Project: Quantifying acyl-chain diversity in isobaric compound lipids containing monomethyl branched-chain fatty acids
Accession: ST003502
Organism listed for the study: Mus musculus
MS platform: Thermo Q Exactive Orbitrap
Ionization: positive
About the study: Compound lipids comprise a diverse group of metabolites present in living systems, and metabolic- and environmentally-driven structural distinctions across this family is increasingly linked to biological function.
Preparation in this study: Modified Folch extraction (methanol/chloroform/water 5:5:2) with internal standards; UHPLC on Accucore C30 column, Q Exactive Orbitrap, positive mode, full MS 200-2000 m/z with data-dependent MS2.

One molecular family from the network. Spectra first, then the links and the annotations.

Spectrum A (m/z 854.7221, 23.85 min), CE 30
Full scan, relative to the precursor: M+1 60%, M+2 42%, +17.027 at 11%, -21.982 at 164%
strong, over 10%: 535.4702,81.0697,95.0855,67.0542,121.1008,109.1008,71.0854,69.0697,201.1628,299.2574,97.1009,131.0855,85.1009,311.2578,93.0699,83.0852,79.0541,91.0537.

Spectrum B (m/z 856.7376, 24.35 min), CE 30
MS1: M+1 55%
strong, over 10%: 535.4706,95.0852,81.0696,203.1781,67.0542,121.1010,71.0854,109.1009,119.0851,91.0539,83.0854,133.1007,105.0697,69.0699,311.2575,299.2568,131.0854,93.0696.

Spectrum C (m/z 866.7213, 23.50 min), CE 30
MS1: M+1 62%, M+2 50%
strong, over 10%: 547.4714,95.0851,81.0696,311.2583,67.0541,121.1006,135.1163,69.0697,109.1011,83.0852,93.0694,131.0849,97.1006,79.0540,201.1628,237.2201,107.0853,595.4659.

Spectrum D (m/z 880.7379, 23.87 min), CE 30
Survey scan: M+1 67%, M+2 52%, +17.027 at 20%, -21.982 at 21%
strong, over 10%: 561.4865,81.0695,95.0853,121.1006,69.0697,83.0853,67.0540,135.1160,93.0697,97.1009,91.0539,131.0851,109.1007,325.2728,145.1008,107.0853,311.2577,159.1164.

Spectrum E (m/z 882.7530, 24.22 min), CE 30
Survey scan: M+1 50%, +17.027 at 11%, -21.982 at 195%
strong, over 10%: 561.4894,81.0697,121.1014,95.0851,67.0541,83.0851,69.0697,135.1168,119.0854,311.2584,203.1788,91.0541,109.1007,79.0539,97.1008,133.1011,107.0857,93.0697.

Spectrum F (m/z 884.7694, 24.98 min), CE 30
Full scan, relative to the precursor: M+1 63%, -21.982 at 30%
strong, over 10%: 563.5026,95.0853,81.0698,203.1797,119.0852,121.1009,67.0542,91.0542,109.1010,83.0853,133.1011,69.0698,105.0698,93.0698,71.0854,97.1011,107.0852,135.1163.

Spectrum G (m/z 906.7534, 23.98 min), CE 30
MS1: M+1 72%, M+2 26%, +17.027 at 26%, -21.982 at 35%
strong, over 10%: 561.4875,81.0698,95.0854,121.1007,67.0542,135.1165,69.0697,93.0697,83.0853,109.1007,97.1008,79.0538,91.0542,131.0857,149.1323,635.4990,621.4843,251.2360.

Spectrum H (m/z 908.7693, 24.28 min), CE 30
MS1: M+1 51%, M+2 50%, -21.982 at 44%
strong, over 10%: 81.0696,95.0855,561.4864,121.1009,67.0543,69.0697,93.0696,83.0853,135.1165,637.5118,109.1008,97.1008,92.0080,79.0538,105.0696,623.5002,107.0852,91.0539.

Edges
D - C: 14.0166 (+CH2)
C - A: 11.9992 (+C)
H - D: 28.0314 (+C2H4)
E - D: 2.0151 (+H2)
G - D: 26.0155 (+C2H2)
B - A: 2.0154 (+H2)
F - B: 28.0318 (+C2H4)

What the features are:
C: Ion C55H96NO6+, likely [M+NH4]+ of C55H92O6; structure open.
D: The ion is C56H98NO6+. Class: Glycerolipids.
A: Fragments: 535.4702 C34H63O4+, 95.0855 C7H11+, 81.0697 C6H9+, 67.0542 C5H7+. Tentative composition C54H96NO6+.
H: Tentative composition C58H102NO6+.
E: The ion is C56H100NO6+.
G: Peaks explained: 561.4875 C36H65O4+, 135.1165 C10H15+, 121.1007 C9H13+, 95.0854 C7H11+, 81.0698 C6H9+, 67.0542 C5H7+. The ion is C58H100NO6+.
B: Peaks explained: 535.4706 C34H63O4+, 203.1781 C15H23+, 95.0852 C7H11+, 81.0696 C6H9+. Level 3: TG 51:5 | C54H94O6 | [M+NH4]+. Sum composition; the individual chains are not resolved.
F: Main product ions: 563.5026 C36H67O4+, 203.1797 C15H23+, 121.1009 C9H13+, 119.0852 C9H11+, 95.0853 C7H11+, 81.0698 C6H9+. Tentative composition C56H102NO6+.
